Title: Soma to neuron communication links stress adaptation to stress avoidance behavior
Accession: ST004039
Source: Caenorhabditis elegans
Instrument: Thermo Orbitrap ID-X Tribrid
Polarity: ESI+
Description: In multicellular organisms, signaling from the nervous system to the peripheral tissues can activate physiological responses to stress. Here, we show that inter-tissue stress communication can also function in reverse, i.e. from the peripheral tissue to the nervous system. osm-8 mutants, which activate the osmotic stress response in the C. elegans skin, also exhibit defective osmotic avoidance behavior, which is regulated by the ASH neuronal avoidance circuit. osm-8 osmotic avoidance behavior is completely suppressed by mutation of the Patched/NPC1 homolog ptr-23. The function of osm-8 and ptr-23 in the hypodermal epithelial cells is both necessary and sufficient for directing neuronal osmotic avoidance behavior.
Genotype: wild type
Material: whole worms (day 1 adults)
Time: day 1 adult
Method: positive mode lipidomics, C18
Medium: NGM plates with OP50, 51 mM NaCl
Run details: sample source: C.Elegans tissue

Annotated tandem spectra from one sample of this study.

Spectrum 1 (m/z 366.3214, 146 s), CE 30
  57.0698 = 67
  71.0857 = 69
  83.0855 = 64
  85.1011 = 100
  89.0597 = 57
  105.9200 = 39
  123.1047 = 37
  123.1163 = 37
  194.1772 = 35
The ion is C19H44NO5+. Confidence 0.98.
Annotated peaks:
m/z 123.1163 C9H15+
m/z 85.1011 C6H13+
m/z 83.0855 C6H11+
m/z 71.0857 C5H11+
m/z 57.0698 C4H9+

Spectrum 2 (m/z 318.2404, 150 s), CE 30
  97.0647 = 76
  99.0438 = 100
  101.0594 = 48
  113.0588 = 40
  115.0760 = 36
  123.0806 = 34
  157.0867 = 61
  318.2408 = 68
The ion is C18H33NNaO2+. Another ion of the same compound would help confirm this. Confidence 0.93.
Annotated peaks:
m/z 318.2408 precursor
m/z 123.0806 C8H11O+
m/z 115.0760 C6H11O2+
m/z 113.0588 C6H9O2+
m/z 101.0594 C5H9O2+
m/z 99.0438 C5H7O2+
m/z 97.0647 C6H9O+

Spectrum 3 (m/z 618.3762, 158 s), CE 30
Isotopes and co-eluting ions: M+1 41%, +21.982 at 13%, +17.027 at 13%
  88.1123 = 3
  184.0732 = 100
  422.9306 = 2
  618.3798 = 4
The ion is C31H57NO9P+. Another ion of the same compound would help confirm this. Confidence 0.92.
Annotated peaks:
m/z 618.3798 precursor
m/z 184.0732 C5H15NO4P+

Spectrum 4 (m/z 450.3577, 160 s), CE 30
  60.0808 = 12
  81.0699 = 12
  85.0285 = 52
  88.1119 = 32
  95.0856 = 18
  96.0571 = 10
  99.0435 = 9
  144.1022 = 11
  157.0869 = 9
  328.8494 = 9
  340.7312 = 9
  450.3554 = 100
The ion is C27H48NO4+. Confidence 0.99.
Annotated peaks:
m/z 450.3554 precursor
m/z 144.1022 C7H14NO2+
m/z 99.0435 C5H7O2+
m/z 95.0856 C7H11+
m/z 88.1119 C5H14N+
m/z 85.0285 C4H5O2+
m/z 81.0699 C6H9+
m/z 60.0808 C3H10N+

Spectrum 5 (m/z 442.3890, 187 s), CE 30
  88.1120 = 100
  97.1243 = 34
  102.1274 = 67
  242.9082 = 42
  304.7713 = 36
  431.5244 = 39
The ion is C26H52NO4+. Confidence 0.95.
Annotated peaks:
m/z 102.1274 C6H16N+
m/z 88.1120 C5H14N+
Ranked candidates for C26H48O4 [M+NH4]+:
DINCH, CC(C)CCCCCCOC(=O)C1CCCCC1C(=O)OCCCCCCC(C)C 0.29
none of these 0.71

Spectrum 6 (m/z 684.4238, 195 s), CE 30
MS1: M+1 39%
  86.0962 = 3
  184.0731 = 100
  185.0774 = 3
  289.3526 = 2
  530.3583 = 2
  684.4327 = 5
Unassigned.

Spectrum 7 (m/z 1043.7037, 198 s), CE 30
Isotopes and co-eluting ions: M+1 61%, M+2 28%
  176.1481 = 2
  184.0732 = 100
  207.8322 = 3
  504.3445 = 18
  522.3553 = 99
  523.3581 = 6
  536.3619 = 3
The ion is C52H105N2O14P2+. Confidence 0.90.
Annotated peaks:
m/z 504.3445 C26H51NO6P+
m/z 184.0732 C5H15NO4P+

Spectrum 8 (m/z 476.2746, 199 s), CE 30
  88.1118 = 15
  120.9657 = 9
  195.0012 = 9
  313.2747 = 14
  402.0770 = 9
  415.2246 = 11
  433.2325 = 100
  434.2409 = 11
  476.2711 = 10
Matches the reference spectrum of LPE 16:0: C21H44NO7P, ion [M+Na]+.
Annotated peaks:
m/z 476.2711 precursor
m/z 433.2325 C19H39NaO7P+ (loss of C2H5N)

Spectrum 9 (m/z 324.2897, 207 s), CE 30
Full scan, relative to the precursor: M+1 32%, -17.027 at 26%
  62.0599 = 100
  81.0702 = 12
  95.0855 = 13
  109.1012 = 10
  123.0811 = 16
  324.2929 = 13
Level 3: NAE 18:2 | C20H37NO2 | [M+H]+.
Annotated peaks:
m/z 324.2929 precursor
m/z 123.0811 C8H11O+
m/z 109.1012 C8H13+
m/z 95.0855 C7H11+
m/z 81.0702 C6H9+
m/z 62.0599 C2H8NO+

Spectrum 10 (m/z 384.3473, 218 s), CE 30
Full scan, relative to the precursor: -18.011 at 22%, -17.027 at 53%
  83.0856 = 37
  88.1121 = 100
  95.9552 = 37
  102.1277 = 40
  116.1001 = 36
The ion is C23H46NO3+. Confidence 0.91.
Annotated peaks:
m/z 102.1277 C6H16N+
m/z 88.1121 C5H14N+
m/z 83.0856 C6H11+
Ranked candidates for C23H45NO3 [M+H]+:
18-oxo-18-(pentylamino)octadecanoic acid, CCCCCNC(=O)CCCCCCCCCCCCCCCCC(=O)O 0.26
none of these 0.74

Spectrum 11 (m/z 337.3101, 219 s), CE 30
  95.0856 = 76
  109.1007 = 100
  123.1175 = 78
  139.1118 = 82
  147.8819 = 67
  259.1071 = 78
The ion is C22H41O2+. Confidence 0.90.
Annotated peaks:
m/z 139.1118 C9H15O+
m/z 123.1175 C9H15+
m/z 109.1007 C8H13+
m/z 95.0856 C7H11+
Ranked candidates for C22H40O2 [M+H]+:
[(11Z,14Z)-icosa-11,14-dienyl] acetate, CCCCCC=CCC=CCCCCCCCCCCOC(C)=O 0.10
none of these 0.90

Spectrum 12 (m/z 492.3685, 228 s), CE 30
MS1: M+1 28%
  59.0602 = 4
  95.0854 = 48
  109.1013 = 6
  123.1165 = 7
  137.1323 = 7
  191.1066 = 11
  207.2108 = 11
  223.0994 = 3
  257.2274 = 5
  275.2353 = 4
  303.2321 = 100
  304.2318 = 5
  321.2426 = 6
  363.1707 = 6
Best ion formula, uncertain: C29H50NO5+. Confidence 0.77.
Annotated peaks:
m/z 321.2426 C20H33O3+
m/z 303.2321 C20H31O2+
m/z 207.2108 C15H27+
m/z 191.1066 C12H15O2+
m/z 137.1323 C10H17+
m/z 123.1165 C9H15+
m/z 109.1013 C8H13+
m/z 95.0854 C7H11+

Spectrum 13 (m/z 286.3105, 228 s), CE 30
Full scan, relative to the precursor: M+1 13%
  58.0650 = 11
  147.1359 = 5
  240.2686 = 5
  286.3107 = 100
The ion is C18H40NO+. Confidence 0.99.
Annotated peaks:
m/z 286.3107 precursor
m/z 240.2686 C16H34N+ (loss of C2H6O)
m/z 58.0650 C3H8N+

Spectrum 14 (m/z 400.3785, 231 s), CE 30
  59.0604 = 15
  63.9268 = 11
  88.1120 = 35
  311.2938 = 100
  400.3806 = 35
The ion is C24H50NO3+. Confidence 0.93.
Annotated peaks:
m/z 400.3806 precursor
m/z 311.2938 C20H39O2+ (loss of C4H11NO)
m/z 88.1120 C5H14N+
Ranked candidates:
2-hydroxyethyl-dimethyl-(2-octadecanoyloxyethyl)azanium, CCCCCCCCCCCCCCCCCC(=O)OCC[N+](C)(C)CCO as [M]+ 0.10
6-hydroxyhexyl (Z)-octadec-9-enoate, CCCCCCCCC=CCCCCCCCC(=O)OCCCCCCO as [M+NH4]+ 0.04
none of these 0.86

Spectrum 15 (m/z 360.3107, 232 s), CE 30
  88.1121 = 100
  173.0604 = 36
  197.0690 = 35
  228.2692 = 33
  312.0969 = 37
The ion is C20H42NO4+. Confidence 0.90.
Annotated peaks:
m/z 228.2692 C15H34N+
m/z 88.1121 C5H14N+

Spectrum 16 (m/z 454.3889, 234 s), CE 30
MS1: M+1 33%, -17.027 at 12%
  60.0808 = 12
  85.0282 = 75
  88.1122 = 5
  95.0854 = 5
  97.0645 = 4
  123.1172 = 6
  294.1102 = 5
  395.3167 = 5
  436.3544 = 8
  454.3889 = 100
Fragments are those of a acylcarnitine. Mass fits CAR 20:1, C27H51NO4, as [M+H]+.
Annotated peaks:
m/z 454.3889 precursor
m/z 436.3544 C27H48O4+•
m/z 123.1172 C9H15+
m/z 97.0645 C6H9O+
m/z 95.0854 C7H11+
m/z 88.1122 C5H14N+
m/z 85.0282 C4H5O2+
m/z 60.0808 C3H10N+

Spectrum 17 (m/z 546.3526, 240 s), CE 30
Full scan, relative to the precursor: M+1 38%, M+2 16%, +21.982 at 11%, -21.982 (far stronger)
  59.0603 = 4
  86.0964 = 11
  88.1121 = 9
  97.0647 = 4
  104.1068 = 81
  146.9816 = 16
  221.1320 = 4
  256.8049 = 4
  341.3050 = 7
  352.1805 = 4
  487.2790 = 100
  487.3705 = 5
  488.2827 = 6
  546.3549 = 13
LPC 18:0, C26H54NO7P, [M+Na]+ (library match).
Annotated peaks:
m/z 546.3549 precursor
m/z 487.2790 C23H45NaO7P+ (loss of C3H9N)
m/z 341.3050 C21H41O3+
m/z 146.9816 C2H5NaO4P+
m/z 104.1068 C5H14NO+
m/z 86.0964 C5H12N+

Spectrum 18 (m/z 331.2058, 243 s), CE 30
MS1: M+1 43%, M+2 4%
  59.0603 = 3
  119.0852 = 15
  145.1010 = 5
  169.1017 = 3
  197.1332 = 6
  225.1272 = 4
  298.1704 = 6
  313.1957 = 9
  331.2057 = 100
C24H27O+; most likely C24H26O as [M+H]+. No structure assigned. Confidence 0.96.
Annotated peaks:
m/z 331.2057 precursor
m/z 298.1704 C23H22+•
m/z 225.1272 C16H17O+
m/z 169.1017 C13H13+
m/z 145.1010 C11H13+
m/z 119.0852 C9H11+
Ranked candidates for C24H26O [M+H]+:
2,6-bis[(3,4-dimethylphenyl)methylidene]cyclohexan-1-one, Cc1ccc(C=C2CCCC(=Cc3ccc(C)c(C)c3)C2=O)cc1C 0.28
2,6-bis[(2,4-dimethylphenyl)methylidene]cyclohexan-1-one, Cc1ccc(C=C2CCCC(=Cc3ccc(C)cc3C)C2=O)c(C)c1 0.07
Cc1cc(C)cc(C=C2CCCC(=Cc3cc(C)cc(C)c3)C2=O)c1 (in silico) 0.05
2,6-bis[(2,5-dimethylphenyl)methylidene]cyclohexan-1-one, Cc1ccc(C)c(C=C2CCCC(=Cc3cc(C)ccc3C)C2=O)c1 0.04
none of these 0.56

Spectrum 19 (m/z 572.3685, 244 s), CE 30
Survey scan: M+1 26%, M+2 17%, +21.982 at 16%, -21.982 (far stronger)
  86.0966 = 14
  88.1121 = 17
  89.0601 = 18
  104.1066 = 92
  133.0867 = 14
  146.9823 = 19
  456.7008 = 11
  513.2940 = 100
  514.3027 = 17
C28H56NNaO7P+; most likely C28H56NO7P as [M+Na]+. No structure assigned. Confidence 0.95.
Annotated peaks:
m/z 513.2940 C25H47NaO7P+ (loss of C3H9N)
m/z 146.9823 C2H5NaO4P+
m/z 104.1066 C5H14NO+
m/z 88.1121 C5H14N+
m/z 86.0966 C5H12N+

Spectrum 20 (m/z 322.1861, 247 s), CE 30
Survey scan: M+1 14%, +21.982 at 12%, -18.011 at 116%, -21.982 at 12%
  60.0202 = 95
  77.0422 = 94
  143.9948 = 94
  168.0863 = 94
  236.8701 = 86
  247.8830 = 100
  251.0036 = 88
Unknown.

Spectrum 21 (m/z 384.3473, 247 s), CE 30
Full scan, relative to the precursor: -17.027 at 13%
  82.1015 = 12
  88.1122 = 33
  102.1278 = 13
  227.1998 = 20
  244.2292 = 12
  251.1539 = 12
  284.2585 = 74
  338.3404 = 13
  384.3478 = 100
C23H46NO3+; most likely C23H45NO3 as [M+H]+. No structure assigned. Confidence 0.90.
Annotated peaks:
m/z 384.3478 precursor
m/z 338.3404 C22H44NO+ (loss of CH2O2)
m/z 284.2585 C17H34NO2+
m/z 227.1998 C14H27O2+
m/z 102.1278 C6H16N+
m/z 88.1122 C5H14N+

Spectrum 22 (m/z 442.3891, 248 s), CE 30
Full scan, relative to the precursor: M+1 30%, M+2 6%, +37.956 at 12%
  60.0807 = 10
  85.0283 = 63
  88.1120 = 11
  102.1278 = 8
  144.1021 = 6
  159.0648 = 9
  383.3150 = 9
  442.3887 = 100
Level 3: CAR 19:0 | C26H51NO4 | [M+H]+.
Annotated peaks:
m/z 442.3887 precursor
m/z 383.3150 C23H43O4+ (loss of C3H9N)
m/z 159.0648 C7H11O4+
m/z 144.1021 C7H14NO2+
m/z 102.1278 C6H16N+
m/z 88.1120 C5H14N+
m/z 85.0283 C4H5O2+
m/z 60.0807 C3H10N+

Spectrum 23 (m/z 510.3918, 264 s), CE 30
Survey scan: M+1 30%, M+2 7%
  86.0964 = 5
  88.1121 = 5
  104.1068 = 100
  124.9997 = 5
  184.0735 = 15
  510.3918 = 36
LPC O-18:0, C26H56NO6P, [M+H]+ (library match).
Annotated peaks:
m/z 510.3918 precursor
m/z 184.0735 C5H15NO4P+
m/z 124.9997 C2H6O4P+
m/z 104.1068 C5H14NO+
m/z 86.0964 C5H12N+

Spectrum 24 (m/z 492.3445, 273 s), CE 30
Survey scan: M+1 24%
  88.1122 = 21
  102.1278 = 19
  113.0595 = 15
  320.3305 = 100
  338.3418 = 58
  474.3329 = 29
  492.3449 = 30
The ion is C25H51NO6P+. Confidence 1.00.
Annotated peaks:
m/z 492.3449 precursor
m/z 474.3329 C25H49NO5P+ (loss of H2O)
m/z 338.3418 C22H44NO+
m/z 320.3305 C22H42N+
m/z 113.0595 C6H9O2+
m/z 102.1278 C6H16N+
m/z 88.1122 C5H14N+

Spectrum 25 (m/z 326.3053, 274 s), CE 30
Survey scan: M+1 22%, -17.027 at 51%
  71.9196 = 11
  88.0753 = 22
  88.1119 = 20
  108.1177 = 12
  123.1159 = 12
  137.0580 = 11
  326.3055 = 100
The ion is C20H40NO2+. Confidence 0.97.
Annotated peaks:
m/z 326.3055 precursor
m/z 123.1159 C9H15+
m/z 88.1119 C5H14N+
m/z 88.0753 C4H10NO+

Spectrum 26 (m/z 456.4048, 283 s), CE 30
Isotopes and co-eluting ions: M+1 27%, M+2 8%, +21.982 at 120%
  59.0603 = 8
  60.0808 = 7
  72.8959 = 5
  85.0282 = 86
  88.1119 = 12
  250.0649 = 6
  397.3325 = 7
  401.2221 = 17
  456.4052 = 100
CAR 20:0, C27H53NO4, [M+H]+; acylcarnitine by its class-specific fragments.
Annotated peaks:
m/z 456.4052 precursor
m/z 88.1119 C5H14N+
m/z 85.0282 C4H5O2+
m/z 60.0808 C3H10N+

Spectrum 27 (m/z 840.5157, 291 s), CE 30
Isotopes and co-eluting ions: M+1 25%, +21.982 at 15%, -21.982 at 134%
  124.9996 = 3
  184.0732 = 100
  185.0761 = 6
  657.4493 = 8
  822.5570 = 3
The ion is C46H76NNaO9P+. Class: Glycerophospholipids. Another ion of the same compound would help confirm this. Confidence 0.92.

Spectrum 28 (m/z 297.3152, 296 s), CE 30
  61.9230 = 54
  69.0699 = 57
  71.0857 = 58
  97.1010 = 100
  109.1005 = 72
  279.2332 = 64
The ion is C20H41O+. Confidence 0.96.
Annotated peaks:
m/z 109.1005 C8H13+
m/z 97.1010 C7H13+
m/z 71.0857 C5H11+
m/z 69.0699 C5H9+
Ranked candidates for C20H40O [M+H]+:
phytol, CC(=CCO)CCCC(C)CCCC(C)CCCC(C)C 0.45
none of these 0.55

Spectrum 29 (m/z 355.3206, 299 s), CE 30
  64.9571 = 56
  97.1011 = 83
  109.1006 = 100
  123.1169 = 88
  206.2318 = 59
The ion is C22H43O3+. Confidence 0.93.
Annotated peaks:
m/z 123.1169 C9H15+
m/z 109.1006 C8H13+
m/z 97.1011 C7H13+
Ranked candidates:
4-hydroxybutyl (Z)-octadec-9-enoate, CCCCCCCCC=CCCCCCCCC(=O)OCCCCO as [M+H]+ 0.18
ethyl 3-oxoicosanoate, CCCCCCCCCCCCCCCCCC(=O)CC(=O)OCC as [M+H]+ 0.11
3,22-dihydroxybehenic acid, O=C(O)CC(O)CCCCCCCCCCCCCCCCCCCO as [M+H-H2O]+ 0.04
none of these 0.67

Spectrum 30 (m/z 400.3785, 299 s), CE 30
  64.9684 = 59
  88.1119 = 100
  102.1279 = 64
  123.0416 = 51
The ion is C24H50NO3+. Confidence 0.94.
Annotated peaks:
m/z 102.1279 C6H16N+
m/z 88.1119 C5H14N+

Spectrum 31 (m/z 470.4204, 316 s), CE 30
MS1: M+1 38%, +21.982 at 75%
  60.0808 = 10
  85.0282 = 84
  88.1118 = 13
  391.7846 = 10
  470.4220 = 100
The ion is C28H56NO4+. Confidence 0.94.
Annotated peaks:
m/z 470.4220 precursor
m/z 88.1118 C5H14N+
m/z 85.0282 C4H5O2+
m/z 60.0808 C3H10N+

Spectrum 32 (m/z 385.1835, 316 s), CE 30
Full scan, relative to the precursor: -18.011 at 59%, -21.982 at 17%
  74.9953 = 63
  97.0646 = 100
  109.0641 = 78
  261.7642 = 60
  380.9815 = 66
Not annotated.

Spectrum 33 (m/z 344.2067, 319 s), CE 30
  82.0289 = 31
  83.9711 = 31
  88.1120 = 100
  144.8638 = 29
The ion is C17H30NO6+. Another ion of the same compound would help confirm this. Confidence 0.92.
Annotated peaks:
m/z 88.1120 C5H14N+
m/z 82.0289 C4H4NO+
